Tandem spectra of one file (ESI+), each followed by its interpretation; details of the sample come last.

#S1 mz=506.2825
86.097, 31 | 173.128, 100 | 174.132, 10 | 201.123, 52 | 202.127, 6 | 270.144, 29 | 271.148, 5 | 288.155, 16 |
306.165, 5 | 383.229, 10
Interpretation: Likely formula C21H39N5O9 ([M+H]+, ion C21H40N5O9+). Estimated probability 0.97. RT 1.9 min.
Peak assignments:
- 306.165 C12H24N3O6+
- 288.155 C12H22N3O5+
- 270.144 C12H20N3O4+
- 201.123 C9H17N2O3+
- 173.128 C8H17N2O2+
- 86.097 C5H12N+

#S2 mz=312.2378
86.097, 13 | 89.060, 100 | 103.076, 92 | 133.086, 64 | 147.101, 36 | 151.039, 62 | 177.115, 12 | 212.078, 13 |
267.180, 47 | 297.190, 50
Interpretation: Likely formula C14H30O6 ([M+NH4]+, ion C14H34NO6+). Estimated probability 0.93. RT 2.0 min.
Peak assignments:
- 267.180 C12H27O6+ loss of C2H7N
- 147.101 C7H15O3+
- 133.086 C6H13O3+
- 103.076 C5H11O2+
- 89.060 C4H9O2+

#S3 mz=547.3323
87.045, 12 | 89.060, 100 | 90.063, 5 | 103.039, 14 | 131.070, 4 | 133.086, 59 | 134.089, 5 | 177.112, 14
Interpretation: Composition C24H51O13+; not identified further. Estimated probability 0.99. RT 2.4 min.
Peak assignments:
- 177.112 C8H17O4+
- 133.086 C6H13O3+
- 131.070 C6H11O3+
- 103.039 C4H7O3+
- 89.060 C4H9O2+
- 87.045 C4H7O2+

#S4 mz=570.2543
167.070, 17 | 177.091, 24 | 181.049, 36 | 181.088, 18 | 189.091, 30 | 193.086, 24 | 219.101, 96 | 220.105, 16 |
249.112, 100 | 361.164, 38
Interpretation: Likely formula C27H36O12 ([M+NH4]+, ion C27H40NO12+). Estimated probability 0.99. RT 2.5 min.
Peak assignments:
- 361.164 C20H25O6+
- 249.112 C14H17O4+
- 219.101 C13H15O3+
- 193.086 C11H13O3+
- 189.091 C12H13O2+
- 181.088 C13H11N+•
- 181.049 C9H9O4+
- 177.091 C11H13O2+
- 167.070 C9H11O3+

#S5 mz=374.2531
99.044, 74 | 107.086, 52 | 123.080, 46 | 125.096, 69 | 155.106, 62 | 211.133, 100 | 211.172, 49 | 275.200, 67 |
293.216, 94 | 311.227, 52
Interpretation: Composition C19H36NO6+; not identified further. Estimated probability 0.93. RT 3.1 min.
Peak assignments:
- 275.200 C18H27O2+ loss of CH9NO4
- 211.133 C12H19O3+
- 155.106 C9H15O2+
- 125.096 C8H13O+
- 123.080 C8H11O+
- 107.086 C8H11+
- 99.044 C5H7O2+

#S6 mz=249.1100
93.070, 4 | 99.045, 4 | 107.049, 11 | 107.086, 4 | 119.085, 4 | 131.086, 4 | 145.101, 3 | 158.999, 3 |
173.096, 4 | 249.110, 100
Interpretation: Composition C12H18NaO4+; not identified further. This ion alone may not settle the call. Estimated probability 0.92. RT 3.4 min.
Peak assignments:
- 249.110 C12H18NaO4+ (precursor)
- 173.096 C12H13O+ loss of H5NaO3
- 145.101 C11H13+
- 131.086 C10H11+
- 119.085 C9H11+
- 107.086 C8H11+
- 107.049 C7H7O+
- 99.045 C5H7O2+
- 93.070 C7H9+

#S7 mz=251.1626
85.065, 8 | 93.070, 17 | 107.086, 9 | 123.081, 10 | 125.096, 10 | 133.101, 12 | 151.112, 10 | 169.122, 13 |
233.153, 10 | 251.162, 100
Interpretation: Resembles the [M+H-H2O]+ spectrum of 5-hydroxyculmorin (CC1(C)C(O)CCC2(C)C3C(O)CC2(C)C(O)C31, m/z 237.1849); the precursor differs by +O -H2. Ion formula C15H23O3+. Treat the relationship as a lead only. RT 3.6 min.
Peak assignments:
- 251.162 C15H23O3+ (precursor)
- 233.153 C15H21O2+ loss of H2O
- 151.112 C10H15O+
- 133.101 C10H13+
- 125.096 C8H13O+
- 123.081 C8H11O+
- 107.086 C8H11+
- 93.070 C7H9+
- 85.065 C5H9O+

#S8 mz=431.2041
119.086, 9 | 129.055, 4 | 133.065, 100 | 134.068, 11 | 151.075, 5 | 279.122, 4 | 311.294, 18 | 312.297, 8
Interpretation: Likely formula C24H30O7 ([M+H]+, ion C24H31O7+). Estimated probability 0.90. RT 4.8 min.
Peak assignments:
- 279.122 C15H19O5+
- 151.075 C9H11O2+
- 133.065 C9H9O+
- 129.055 C6H9O3+
- 119.086 C9H11+

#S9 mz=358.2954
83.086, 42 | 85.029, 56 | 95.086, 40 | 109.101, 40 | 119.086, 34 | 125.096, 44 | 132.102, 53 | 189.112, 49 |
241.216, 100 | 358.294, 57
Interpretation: Composition C20H40NO4+; not identified further. Likely class: Fatty Acyls. Estimated probability 0.93. RT 4.9 min.
Peak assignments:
- 358.294 C20H40NO4+ (precursor)
- 241.216 C15H29O2+
- 189.112 C9H17O4+
- 132.102 C6H14NO2+
- 125.096 C8H13O+
- 119.086 C9H11+
- 109.101 C8H13+
- 95.086 C7H11+
- 85.029 C4H5O2+
- 83.086 C6H11+

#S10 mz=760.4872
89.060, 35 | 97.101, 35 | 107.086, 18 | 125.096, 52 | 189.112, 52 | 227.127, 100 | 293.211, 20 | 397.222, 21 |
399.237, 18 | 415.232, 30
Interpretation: Likely formula C39H66O13 ([M+NH4]+, ion C39H70NO13+). Estimated probability 0.95. RT 5.2 min.
Peak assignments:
- 415.232 C21H35O8+
- 399.237 C21H35O7+
- 397.222 C21H33O7+
- 293.211 C18H29O3+
- 227.127 C12H19O4+
- 189.112 C9H17O4+
- 125.096 C8H13O+
- 107.086 C8H11+
- 97.101 C7H13+
- 89.060 C4H9O2+

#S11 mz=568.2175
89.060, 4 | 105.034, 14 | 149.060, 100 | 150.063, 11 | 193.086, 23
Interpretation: Likely formula C30H30O10 ([M+NH4]+, ion C30H34NO10+). Estimated probability 0.91. RT 5.3 min.
Chance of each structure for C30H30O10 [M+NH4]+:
- 0.18 O=C(OCCOCCOC(=O)c1ccccc1C(=O)OCCOCCOC(=O)c1ccccc1)c1ccccc1 (in silico)
- 0.82 not listed
Peak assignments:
- 193.086 C11H13O3+
- 149.060 C9H9O2+
- 105.034 C7H5O+
- 89.060 C4H9O2+

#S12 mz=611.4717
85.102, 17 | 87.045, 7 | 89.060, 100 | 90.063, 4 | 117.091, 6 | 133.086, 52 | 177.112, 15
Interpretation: Composition C32H67O10+; not identified further. Likely class: Organooxygen compounds. Estimated probability 0.94. RT 5.7 min.
Peak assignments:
- 177.112 C8H17O4+
- 133.086 C6H13O3+
- 117.091 C6H13O2+
- 89.060 C4H9O2+
- 87.045 C4H7O2+
- 85.102 C6H13+

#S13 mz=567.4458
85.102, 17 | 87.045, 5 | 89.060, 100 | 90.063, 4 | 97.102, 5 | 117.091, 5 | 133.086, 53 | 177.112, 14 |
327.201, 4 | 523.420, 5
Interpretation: Likely formula C30H62O9 ([M+H]+, ion C30H63O9+). Likely class: Organooxygen compounds. Estimated probability 0.93. RT 5.8 min.
Chance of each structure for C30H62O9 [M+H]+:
- 0.49 CCCCCCCCCCCCCCOCCOCCOCCOCCOCCOCCOCCOCCO
- 0.51 not listed
Peak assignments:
- 523.420 C28H59O8+ loss of C2H4O
- 327.201 C14H31O8+
- 177.112 C8H17O4+
- 133.086 C6H13O3+
- 117.091 C6H13O2+
- 97.102 C7H13+
- 89.060 C4H9O2+
- 87.045 C4H7O2+
- 85.102 C6H13+

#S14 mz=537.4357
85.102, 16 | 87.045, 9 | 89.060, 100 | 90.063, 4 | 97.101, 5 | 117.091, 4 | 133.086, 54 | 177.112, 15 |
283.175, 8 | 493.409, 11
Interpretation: Likely formula C29H60O8 ([M+H]+, ion C29H61O8+). Likely class: Organooxygen compounds. Estimated probability 0.96. RT 5.9 min.
Chance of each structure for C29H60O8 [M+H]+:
- 0.37 CCCCCCCCCCCCCCCOCCOCCOCCOCCOCCOCCOCCO
- 0.03 CC(C)CCCC(C)CCCC(C)CCOCCOCCOCCOCCOCCOCCOCCO
- 0.60 not listed
Peak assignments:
- 493.409 C27H57O7+ loss of C2H4O
- 283.175 C12H27O7+
- 117.091 C6H13O2+
- 97.101 C7H13+
- 87.045 C4H7O2+
- 85.102 C6H13+

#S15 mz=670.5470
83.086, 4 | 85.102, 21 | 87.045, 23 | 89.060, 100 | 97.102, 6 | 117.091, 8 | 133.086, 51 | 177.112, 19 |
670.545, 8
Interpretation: Likely formula C35H72O10 ([M+NH4]+, ion C35H76NO10+). Likely class: Organooxygen compounds. Estimated probability 0.97. RT 5.9 min.
Chance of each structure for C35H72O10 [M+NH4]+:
- 0.43 CCCCCCCCCCCCCCCCCOCCOCCOCCOCCOCCOCCOCCOCCOCCO
- 0.05 CCCCCCCCCCCCCCCOCCOCCOCCOCCOCCOCCOCCOCCOCCOCC
- 0.52 not listed
Peak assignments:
- 670.545 C35H76NO10+ (precursor)
- 117.091 C6H13O2+
- 97.102 C7H13+
- 87.045 C4H7O2+
- 85.102 C6H13+
- 83.086 C6H11+

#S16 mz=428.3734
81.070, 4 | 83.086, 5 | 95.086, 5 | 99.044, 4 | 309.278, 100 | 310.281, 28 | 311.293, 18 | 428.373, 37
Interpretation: Composition C25H50NO4+; not identified further. Estimated probability 1.00. RT 7.7 min.
Peak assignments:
- 428.373 C25H50NO4+ (precursor)
- 311.293 C20H39O2+
- 309.278 C20H37O2+
- 99.044 C5H7O2+
- 95.086 C7H11+
- 83.086 C6H11+
- 81.070 C6H9+

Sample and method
Listed for the study as a whole: Homo sapiens, environmental samples
Acquired on: Orbitrap (Q-Exactive)
Study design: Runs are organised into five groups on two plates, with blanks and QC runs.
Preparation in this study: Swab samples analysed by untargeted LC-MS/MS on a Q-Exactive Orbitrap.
Material: swab
Accession: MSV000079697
